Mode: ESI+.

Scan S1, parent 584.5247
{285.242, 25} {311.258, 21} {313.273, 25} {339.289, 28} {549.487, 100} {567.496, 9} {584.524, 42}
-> Level 3: DG 32:1 | C35H66O5 | [M+NH4]+. Sum composition; the individual chains are not resolved. It comes off at 7.5 min.
Peak formulas, by exact mass: m/z 285.242 C17H33O3+; m/z 311.258 C19H35O3+; m/z 313.273 C19H37O3+; m/z 339.289 C21H39O3+; m/z 549.487 C35H65O4+; m/z 567.496 C35H67O5+; m/z 584.524 C35H70NO5+ (precursor)

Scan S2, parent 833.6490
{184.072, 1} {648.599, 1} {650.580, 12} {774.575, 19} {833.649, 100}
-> [M+Na]+ of SM 42:3;O2, C47H91N2O6P. It comes off at 7.5 min.
Peak formulas, by exact mass: m/z 774.575 C44H82NNaO6P+; m/z 833.649 C47H91N2NaO6P+ (precursor)

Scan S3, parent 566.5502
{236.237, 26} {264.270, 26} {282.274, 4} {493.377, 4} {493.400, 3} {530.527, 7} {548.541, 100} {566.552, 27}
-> C36H72NO3+; most likely C36H71NO3 as [M+H]+. No structure assigned. Likely class: Sphingolipids. It comes off at 7.5 min.
Peak formulas, by exact mass: m/z 236.237 C16H30N+; m/z 264.270 C18H34N+; m/z 548.541 C36H70NO2+; m/z 566.552 C36H72NO3+ (precursor)

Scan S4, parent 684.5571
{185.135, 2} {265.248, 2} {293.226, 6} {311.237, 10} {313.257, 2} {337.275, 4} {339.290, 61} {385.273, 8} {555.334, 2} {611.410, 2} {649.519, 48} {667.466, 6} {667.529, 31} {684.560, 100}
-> Head-group and chain ions give diacylglycerol: DG 18:1_22:6, C43H70O5, [M+NH4]+. It comes off at 7.6 min.
Peak formulas, by exact mass: m/z 293.226 C22H29+; m/z 311.237 C22H31O+; m/z 337.275 C21H37O3+; m/z 339.290 C21H39O3+; m/z 385.273 C25H37O3+; m/z 649.519 C43H69O4+; m/z 667.529 C43H71O5+; m/z 684.560 C43H74NO5+ (precursor)

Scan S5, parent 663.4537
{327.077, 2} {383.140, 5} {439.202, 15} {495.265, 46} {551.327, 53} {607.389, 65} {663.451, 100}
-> [M+H]+, C42H63O4P, CC(C)(C)c1ccc(OP(=O)(Oc2ccc(C(C)(C)C)cc2C(C)(C)C)Oc2ccc(C(C)(C)C)cc2C(C)(C)C)c(C(C)(C)C)c1, Tris(2,4-di-tert-butylphenyl)phosphate [level 2]. (Organic phosphoric acids and derivatives). It comes off at 7.6 min.
Peak formulas, by exact mass: m/z 383.140 C22H24O4P+; m/z 439.202 C26H32O4P+; m/z 495.265 C30H40O4P+; m/z 551.327 C34H48O4P+; m/z 607.389 C38H56O4P+; m/z 663.451 C42H64O4P+ (precursor)

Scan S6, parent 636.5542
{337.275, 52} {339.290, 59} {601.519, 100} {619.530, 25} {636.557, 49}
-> Head-group and chain ions give diacylglycerol: DG 18:1_18:2, C39H70O5, [M+NH4]+. It comes off at 7.7 min.
Peak formulas, by exact mass: m/z 337.275 C21H37O3+; m/z 339.290 C21H39O3+; m/z 601.519 C39H69O4+; m/z 619.530 C39H71O5+; m/z 636.557 C39H74NO5+ (precursor)

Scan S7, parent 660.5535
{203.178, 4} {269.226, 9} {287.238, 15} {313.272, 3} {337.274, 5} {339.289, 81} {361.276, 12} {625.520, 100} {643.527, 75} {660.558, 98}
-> Fragments are those of a diacylglycerol. Mass fits DG 18:1_20:4, C41H70O5, as [M+NH4]+. It comes off at 7.7 min.
Peak formulas, by exact mass: m/z 203.178 C15H23+; m/z 269.226 C20H29+; m/z 287.238 C20H31O+; m/z 337.274 C21H37O3+; m/z 339.289 C21H39O3+; m/z 361.276 C23H37O3+; m/z 625.520 C41H69O4+; m/z 643.527 C41H71O5+; m/z 660.558 C41H74NO5+ (precursor)

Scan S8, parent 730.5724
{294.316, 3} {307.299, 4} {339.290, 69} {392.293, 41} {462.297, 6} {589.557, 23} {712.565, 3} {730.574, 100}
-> C41H81NO7P+; most likely C41H80NO7P as [M+H]+. No structure assigned. It comes off at 7.8 min.
Peak formulas, by exact mass: m/z 294.316 C20H40N+; m/z 307.299 C21H39O+; m/z 339.290 C21H39O3+; m/z 462.297 C23H45NO6P+; m/z 589.557 C39H73O3+; m/z 712.565 C41H79NO6P+; m/z 730.574 C41H81NO7P+ (precursor)

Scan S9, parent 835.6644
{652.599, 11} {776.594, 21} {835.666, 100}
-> [M+Na]+ of SM 42:2;O2, C47H93N2O6P. It comes off at 7.9 min.
Peak formulas, by exact mass: m/z 652.599 C42H79NNaO2+; m/z 776.594 C44H84NNaO6P+; m/z 835.666 C47H93N2NaO6P+ (precursor)

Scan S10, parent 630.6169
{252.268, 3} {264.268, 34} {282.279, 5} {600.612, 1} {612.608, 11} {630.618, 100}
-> Ion formula C42H80NO2+; adduct and structure open. Likely class: Sphingolipids. It comes off at 7.9 min.
Peak formulas, by exact mass: m/z 252.268 C17H34N+; m/z 264.268 C18H34N+; m/z 282.279 C18H36NO+; m/z 612.608 C42H78NO+; m/z 630.618 C42H80NO2+ (precursor)

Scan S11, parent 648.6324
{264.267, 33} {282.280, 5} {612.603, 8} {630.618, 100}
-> Fragments are those of a ceramide. Mass fits Cer 18:1;O2/24:1, C42H81NO3, as [M+H]+. It comes off at 7.9 min.
Peak formulas, by exact mass: m/z 264.267 C18H34N+; m/z 282.280 C18H36NO+; m/z 630.618 C42H80NO2+

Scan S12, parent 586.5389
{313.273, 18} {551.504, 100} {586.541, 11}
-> C35H72NO5+; most likely C35H68O5 as [M+NH4]+. No structure assigned. Likely class: Glycerolipids. It comes off at 8.0 min.
Peak formulas, by exact mass: m/z 313.273 C19H37O3+; m/z 551.504 C35H67O4+; m/z 586.541 C35H72NO5+ (precursor)

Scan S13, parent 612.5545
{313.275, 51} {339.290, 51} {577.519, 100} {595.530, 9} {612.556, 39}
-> Fragments are those of a diacylglycerol. Mass fits DG 16:0_18:1, C37H70O5, as [M+NH4]+. It comes off at 8.0 min.
Peak formulas, by exact mass: m/z 313.275 C19H37O3+; m/z 339.290 C21H39O3+; m/z 577.519 C37H69O4+; m/z 595.530 C37H71O5+; m/z 612.556 C37H74NO5+ (precursor)

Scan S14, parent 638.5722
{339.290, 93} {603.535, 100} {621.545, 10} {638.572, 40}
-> Fragments are those of a diacylglycerol. Mass fits DG 18:1_18:1, C39H72O5, as [M+NH4]+. It comes off at 8.1 min.
Peak formulas, by exact mass: m/z 339.290 C21H39O3+; m/z 603.535 C39H71O4+; m/z 621.545 C39H73O5+; m/z 638.572 C39H76NO5+ (precursor)

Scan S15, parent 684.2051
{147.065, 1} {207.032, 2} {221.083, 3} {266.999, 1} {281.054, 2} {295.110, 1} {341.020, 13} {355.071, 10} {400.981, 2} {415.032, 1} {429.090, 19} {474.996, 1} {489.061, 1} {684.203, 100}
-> Unknown. It comes off at 8.1 min.

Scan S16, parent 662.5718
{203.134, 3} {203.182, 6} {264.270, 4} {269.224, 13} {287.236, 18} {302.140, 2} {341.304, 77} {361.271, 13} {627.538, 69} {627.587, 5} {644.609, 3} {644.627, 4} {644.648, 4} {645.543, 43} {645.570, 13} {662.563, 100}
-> [M+NH4]+ of DG 18:0_20:4, C41H72O5 (rule-based lipid annotation). It comes off at 8.2 min.
Peak formulas, by exact mass: m/z 264.270 C18H34N+; m/z 287.236 C20H31O+; m/z 341.304 C21H41O3+; m/z 627.538 C41H71O4+; m/z 645.543 C41H73O5+; m/z 645.570 C41H75NO4+•

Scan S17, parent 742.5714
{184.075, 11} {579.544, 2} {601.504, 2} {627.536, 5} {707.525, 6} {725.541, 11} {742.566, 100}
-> Level 3: PC O-34:3 | C42H80NO7P | [M+H]+. It comes off at 8.2 min.
Peak formulas, by exact mass: m/z 184.075 C12H10NO+; m/z 627.536 C41H71O4+

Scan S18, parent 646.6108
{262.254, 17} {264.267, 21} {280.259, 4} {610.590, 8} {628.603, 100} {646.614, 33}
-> C42H80NO3+; most likely C42H79NO3 as [M+H]+. No structure assigned. Likely class: Sphingolipids. It comes off at 8.2 min.
Peak formulas, by exact mass: m/z 262.254 C18H32N+; m/z 610.590 C42H76NO+; m/z 628.603 C42H78NO2+; m/z 646.614 C42H80NO3+ (precursor)

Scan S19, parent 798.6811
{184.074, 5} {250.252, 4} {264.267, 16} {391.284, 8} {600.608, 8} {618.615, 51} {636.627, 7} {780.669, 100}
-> C47H92NO8+; most likely C47H91NO8 as [M+H]+. No structure assigned. Likely class: Sphingolipids. It comes off at 8.2 min.
Peak formulas, by exact mass: m/z 264.267 C18H34N+; m/z 391.284 C24H39O4+; m/z 600.608 C41H78NO+; m/z 618.615 C41H80NO2+; m/z 636.627 C41H82NO3+; m/z 780.669 C47H90NO7+

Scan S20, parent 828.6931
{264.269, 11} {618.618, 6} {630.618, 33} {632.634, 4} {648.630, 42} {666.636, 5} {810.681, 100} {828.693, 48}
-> C48H94NO9+; most likely C48H93NO9 as [M+H]+. No structure assigned. Likely class: Sphingolipids. It comes off at 8.2 min.
Peak formulas, by exact mass: m/z 264.269 C18H34N+; m/z 618.618 C41H80NO2+; m/z 630.618 C42H80NO2+; m/z 648.630 C42H82NO3+; m/z 810.681 C48H92NO8+; m/z 828.693 C48H94NO9+ (precursor)

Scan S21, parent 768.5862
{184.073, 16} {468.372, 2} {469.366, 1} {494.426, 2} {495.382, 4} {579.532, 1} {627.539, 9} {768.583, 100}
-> ether phosphatidylcholine; PC O-36:4; C44H82NO7P; [M+H]+. Sum composition; the individual chains are not resolved. It comes off at 8.4 min.
Peak formulas, by exact mass: m/z 184.073 C5H15NO4P+; m/z 495.382 C26H56O6P+; m/z 768.583 C44H83NO7P+ (precursor)

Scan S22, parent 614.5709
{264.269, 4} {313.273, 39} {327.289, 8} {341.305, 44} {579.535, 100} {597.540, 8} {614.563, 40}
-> Fragments are those of a diacylglycerol. Mass fits DG 16:0_18:0, C37H72O5, as [M+NH4]+. It comes off at 8.4 min.
Peak formulas, by exact mass: m/z 313.273 C19H37O3+; m/z 327.289 C20H39O3+; m/z 341.305 C21H41O3+; m/z 579.535 C37H71O4+

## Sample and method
Sample metadata: run type: pooled QC
Title: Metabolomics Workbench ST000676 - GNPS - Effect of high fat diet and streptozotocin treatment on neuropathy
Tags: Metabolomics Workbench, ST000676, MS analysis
